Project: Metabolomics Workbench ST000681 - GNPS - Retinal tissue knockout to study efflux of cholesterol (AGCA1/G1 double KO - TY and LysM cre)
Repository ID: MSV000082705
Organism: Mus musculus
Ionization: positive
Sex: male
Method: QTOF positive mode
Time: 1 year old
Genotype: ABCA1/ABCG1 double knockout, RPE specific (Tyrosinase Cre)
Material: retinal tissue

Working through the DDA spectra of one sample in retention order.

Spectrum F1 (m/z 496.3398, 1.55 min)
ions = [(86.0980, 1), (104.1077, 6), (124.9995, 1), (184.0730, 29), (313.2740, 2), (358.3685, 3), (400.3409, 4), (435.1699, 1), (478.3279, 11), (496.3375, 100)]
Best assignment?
Lipid: LPC 16:0 (C24H50NO7P, [M+H]+). Branching and the place of the chain on the backbone are not determined.
Peaks: m/z 496.3375 C24H51NO7P+ precursor; m/z 478.3279 C24H49NO6P+ (loss of H2O); m/z 400.3409 C23H46NO4+ (loss of CH5O3P); m/z 358.3685 C22H48NO2+; m/z 313.2740 C19H37O3+; m/z 184.0730 C5H15NO4P+; m/z 124.9995 C2H6O4P+; m/z 104.1077 C5H14NO+

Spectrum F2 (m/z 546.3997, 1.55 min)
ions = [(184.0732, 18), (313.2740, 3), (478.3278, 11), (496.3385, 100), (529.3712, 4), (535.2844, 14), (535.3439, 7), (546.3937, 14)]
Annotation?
C29H56NO8+; most likely C29H52O8 as [M+NH4]+. No structure assigned.
Ranked candidates for C29H52O8 [M+NH4]+: CCCCCCCCCc1ccc(OCCOCCOCCOCCOCCOCCOCCO)cc1, p=30%; CCCCCCC(C)(C)c1ccc(OCCOCCOCCOCCOCCOCCOCCO)cc1, p=14%; CCCCCC(C)(CC)c1ccc(OCCOCCOCCOCCOCCOCCOCCO)cc1, p=3%; something else, p=53%

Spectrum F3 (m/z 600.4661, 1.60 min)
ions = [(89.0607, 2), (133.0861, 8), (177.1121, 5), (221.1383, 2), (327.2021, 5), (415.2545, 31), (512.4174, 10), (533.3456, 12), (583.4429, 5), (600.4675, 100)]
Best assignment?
Polidocanol, CCCCCCCCCCCCOCCOCCOCCOCCOCCOCCOCCOCCOCCO or a close isomer (C30H62O10, [M+NH4]+). Class: Organooxygen compounds.
Peaks: m/z 600.4675 C30H66NO10+ precursor; m/z 583.4429 C30H63O10+ (loss of NH3); m/z 415.2545 C18H39O10+; m/z 327.2021 C14H31O8+; m/z 221.1383 C10H21O5+; m/z 177.1121 C8H17O4+; m/z 133.0861 C6H13O3+; m/z 89.0607 C4H9O2+
Ranked candidates for C30H62O10 [M+NH4]+: Polidocanol, CCCCCCCCCCCCOCCOCCOCCOCCOCCOCCOCCOCCOCCO, p=42%; something else, p=58%
